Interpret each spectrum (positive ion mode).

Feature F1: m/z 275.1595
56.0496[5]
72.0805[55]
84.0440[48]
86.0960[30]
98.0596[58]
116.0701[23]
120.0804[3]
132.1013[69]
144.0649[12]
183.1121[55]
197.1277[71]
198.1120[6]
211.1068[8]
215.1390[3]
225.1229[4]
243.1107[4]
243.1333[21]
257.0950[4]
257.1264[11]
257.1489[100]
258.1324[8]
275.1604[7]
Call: Likely formula C12H22N2O5 ([M+H]+, ion C12H23N2O5+). Likely class: Carboxylic acids and derivatives. Estimated probability 1.00. RT 254 s.
Peak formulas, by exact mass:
- 56.0496 = C3H6N+
- 72.0805 = C4H10N+
- 84.0440 = C4H6NO+
- 86.0960 = C5H12N+
- 98.0596 = C5H8NO+
- 116.0701 = C5H10NO2+
- 132.1013 = C6H14NO2+
- 144.0649 = C6H10NO3+
- 183.1121 = C9H15N2O2+ (C3H8O3 lost)
- 197.1277 = C10H17N2O2+ (C2H6O3 lost)
- 198.1120 = C10H16NO3+ (C2H7NO2 lost)
- 211.1068 = C10H15N2O3+ (C2H8O2 lost)
- 225.1229 = C11H17N2O3+ (CH6O2 lost)
- 243.1333 = C11H19N2O4+ (CH4O lost)
- 257.1489 = C12H21N2O4+ (H2O lost)
- 258.1324 = C12H20NO5+ (NH3 lost)
- 275.1604 = precursor

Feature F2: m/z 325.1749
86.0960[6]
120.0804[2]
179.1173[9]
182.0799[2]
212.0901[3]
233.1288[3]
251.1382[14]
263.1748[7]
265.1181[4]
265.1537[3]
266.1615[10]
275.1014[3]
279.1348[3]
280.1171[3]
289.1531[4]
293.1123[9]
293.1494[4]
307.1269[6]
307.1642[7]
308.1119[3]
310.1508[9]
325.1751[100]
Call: The ion is C16H25N2O5+. This ion alone may not settle the call. Estimated probability 0.93. RT 255 s.
Peak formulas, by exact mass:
- 86.0960 = C5H12N+
- 120.0804 = C8H10N+
- 179.1173 = C10H15N2O+
- 182.0799 = C9H12NO3+
- 212.0901 = C10H14NO4+
- 251.1382 = C13H19N2O3+ (C3H6O2 lost)
- 263.1748 = C15H23N2O2+ (CH2O3 lost)
- 265.1181 = C13H17N2O4+ (C3H8O lost)
- 265.1537 = C14H21N2O3+ (C2H4O2 lost)
- 266.1615 = C14H22N2O3+•
- 280.1171 = C14H18NO5+ (C2H7N lost)
- 289.1531 = C16H21N2O3+ (2 H2O lost)
- 293.1494 = C15H21N2O4+ (CH4O lost)
- 307.1642 = C16H23N2O4+ (H2O lost)
- 310.1508 = C15H22N2O5+•
- 325.1751 = precursor

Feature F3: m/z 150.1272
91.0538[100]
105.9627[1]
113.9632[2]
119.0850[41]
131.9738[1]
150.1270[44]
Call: The ion is C10H16N+. Likely class: Benzene and substituted derivatives. Estimated probability 1.00. RT 252 s.
Peak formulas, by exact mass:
- 91.0538 = C7H7+ (C3H9N lost)
- 119.0850 = C9H11+ (CH5N lost)
- 150.1270 = precursor

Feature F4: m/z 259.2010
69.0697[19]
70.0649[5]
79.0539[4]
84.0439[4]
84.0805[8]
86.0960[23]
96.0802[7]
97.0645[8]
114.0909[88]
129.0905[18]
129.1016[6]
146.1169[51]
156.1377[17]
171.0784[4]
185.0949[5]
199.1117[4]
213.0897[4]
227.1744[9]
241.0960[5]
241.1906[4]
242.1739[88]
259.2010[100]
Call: Likely formula C13H26N2O3 ([M+H]+, ion C13H27N2O3+). Likely class: Fatty Acyls. Estimated probability 0.95. RT 253 s.
Chance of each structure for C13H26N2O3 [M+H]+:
- methyl 6-(6-aminohexanoylamino)hexanoate, COC(=O)CCCCCNC(=O)CCCCCN (in silico): 0.14
- not listed: 0.86
Peak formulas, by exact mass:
- 69.0697 = C5H9+
- 70.0649 = C4H8N+
- 79.0539 = C6H7+
- 84.0439 = C4H6NO+
- 84.0805 = C5H10N+
- 86.0960 = C5H12N+
- 96.0802 = C6H10N+
- 97.0645 = C6H9O+
- 114.0909 = C6H12NO+
- 129.0905 = C7H13O2+
- 129.1016 = C6H13N2O+
- 146.1169 = C7H16NO2+
- 156.1377 = C9H18NO+
- 227.1744 = C12H23N2O2+ (CH4O lost)
- 241.1906 = C13H25N2O2+ (H2O lost)
- 242.1739 = C13H24NO3+ (NH3 lost)
- 259.2010 = precursor

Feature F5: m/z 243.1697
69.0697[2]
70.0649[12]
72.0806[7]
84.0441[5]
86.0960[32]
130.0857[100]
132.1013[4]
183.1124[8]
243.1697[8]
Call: Likely formula C12H22N2O3 ([M+H]+, ion C12H23N2O3+). Likely class: Carboxylic acids and derivatives. Estimated probability 0.97. RT 254 s.
Peak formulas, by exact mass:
- 70.0649 = C4H8N+
- 72.0806 = C4H10N+
- 84.0441 = C4H6NO+
- 86.0960 = C5H12N+
- 130.0857 = C6H12NO2+
- 183.1124 = C9H15N2O2+ (C3H8O lost)
- 243.1697 = precursor

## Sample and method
Source given for the study: environmental samples
Study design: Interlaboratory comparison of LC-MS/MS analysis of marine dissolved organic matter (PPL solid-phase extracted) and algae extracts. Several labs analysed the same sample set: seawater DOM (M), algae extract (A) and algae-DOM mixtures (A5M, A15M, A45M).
Sample: material: algae extract 45% in marine DOM; method: laboratory 16; extract: PPL solid-phase extraction
Dataset: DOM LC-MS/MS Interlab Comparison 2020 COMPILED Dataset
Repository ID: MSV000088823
